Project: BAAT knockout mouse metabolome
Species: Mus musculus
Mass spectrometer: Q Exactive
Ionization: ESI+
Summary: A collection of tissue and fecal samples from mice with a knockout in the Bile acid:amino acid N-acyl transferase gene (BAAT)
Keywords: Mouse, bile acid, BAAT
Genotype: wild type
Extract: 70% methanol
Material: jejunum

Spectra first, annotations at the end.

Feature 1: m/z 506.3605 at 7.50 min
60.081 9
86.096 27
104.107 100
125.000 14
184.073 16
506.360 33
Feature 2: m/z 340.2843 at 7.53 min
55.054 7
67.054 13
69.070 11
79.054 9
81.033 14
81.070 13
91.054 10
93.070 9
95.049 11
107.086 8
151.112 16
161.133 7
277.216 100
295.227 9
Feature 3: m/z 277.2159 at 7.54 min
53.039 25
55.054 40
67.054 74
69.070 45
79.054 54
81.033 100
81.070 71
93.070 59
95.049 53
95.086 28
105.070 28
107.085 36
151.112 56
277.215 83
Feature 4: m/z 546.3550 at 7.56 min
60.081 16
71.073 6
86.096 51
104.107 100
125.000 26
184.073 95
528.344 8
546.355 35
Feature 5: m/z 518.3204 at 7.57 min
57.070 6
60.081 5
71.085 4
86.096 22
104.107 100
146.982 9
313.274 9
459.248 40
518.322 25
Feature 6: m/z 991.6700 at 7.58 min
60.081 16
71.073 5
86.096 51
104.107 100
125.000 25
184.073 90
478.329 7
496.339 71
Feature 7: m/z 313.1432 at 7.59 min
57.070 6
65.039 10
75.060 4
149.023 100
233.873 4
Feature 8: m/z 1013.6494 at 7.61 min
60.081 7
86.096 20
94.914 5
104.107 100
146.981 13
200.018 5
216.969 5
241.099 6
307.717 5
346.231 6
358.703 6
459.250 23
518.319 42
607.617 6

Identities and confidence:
1 (506.3605): C26H53NO6P+; most likely C26H52NO6P as [M+H]+. No structure assigned. Likely class: Glycerophospholipids.
Peak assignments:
506.360: C26H53NO6P+ (precursor)
184.073: C5H15NO4P+
125.000: C2H6O4P+
104.107: C5H14NO+
86.096: C5H12N+
60.081: C3H10N+
2 (340.2843): C20H38NO3+; most likely C20H34O3 as [M+NH4]+. No structure assigned.
Peak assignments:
295.227: C18H31O3+ (loss of C2H7N)
277.216: C18H29O2+ (loss of C2H9NO)
161.133: C12H17+ (loss of C8H21NO3)
151.112: C10H15O+ (loss of C10H23NO2)
107.086: C8H11+
95.049: C6H7O+
93.070: C7H9+
91.054: C7H7+
81.070: C6H9+
81.033: C5H5O+
79.054: C6H7+
69.070: C5H9+
67.054: C5H7+
55.054: C4H7+
3 (277.2159): Ion formula C18H29O2+; adduct and structure open.
Peak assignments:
277.215: C18H29O2+ (precursor)
151.112: C10H15O+ (loss of C8H14O)
107.085: C8H11+ (loss of C10H18O2)
105.070: C8H9+ (loss of C10H20O2)
95.086: C7H11+ (loss of C11H18O2)
95.049: C6H7O+ (loss of C12H22O)
93.070: C7H9+ (loss of C11H20O2)
81.070: C6H9+ (loss of C12H20O2)
81.033: C5H5O+ (loss of C13H24O)
79.054: C6H7+ (loss of C12H22O2)
69.070: C5H9+
67.054: C5H7+
55.054: C4H7+
53.039: C4H5+
4 (546.3550): LPC 20:3, C28H52NO7P, [M+H]+; lysophosphatidylcholine by its class-specific fragments.
Peak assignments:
546.355: C28H53NO7P+ (precursor)
528.344: C28H51NO6P+ (loss of H2O)
184.073: C5H15NO4P+
125.000: C2H6O4P+
104.107: C5H14NO+
86.096: C5H12N+
60.081: C3H10N+
5 (518.3204): C24H50NO7P, seen as [M+Na]+: LPC 16:0. Belongs to lysophosphatidylcholine. May be an in-source fragment of 8.
Peak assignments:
518.322: C24H50NNaO7P+ (precursor)
459.248: C21H41NaO7P+ (loss of C3H9N)
313.274: C19H37O3+
146.982: C2H5NaO4P+
104.107: C5H14NO+
86.096: C5H12N+
71.085: C5H11+
60.081: C3H10N+
57.070: C4H9+
6 (991.6700): Ion formula C48H101N2O14P2+; adduct and structure open. Likely class: Glycerophospholipids.
Peak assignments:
496.339: C24H51NO7P+
478.329: C24H49NO6P+
184.073: C5H15NO4P+
125.000: C2H6O4P+
104.107: C5H14NO+
86.096: C5H12N+
60.081: C3H10N+
7 (313.1432): C19H21O4+; most likely C19H20O4 as [M+H]+. No structure assigned.
Possible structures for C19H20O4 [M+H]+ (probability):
30% Benzyl butyl phthalate, CCCCOC(=O)c1ccccc1C(=O)OCc1ccccc1
6% Cc1ccccc1OC(=O)c1ccccc1C(=O)OCC(C)C
64% none of these
Peak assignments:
149.023: C8H5O3+ (loss of C11H16O)
65.039: C5H5+
57.070: C4H9+
8 (1013.6494): Ion formula C48H100N2NaO14P2+; adduct and structure open. Likely class: Glycerophospholipids.
Peak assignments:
200.018: C7H6NO6+
146.981: C2H5NaO4P+
104.107: C5H14NO+
86.096: C5H12N+
60.081: C3H10N+
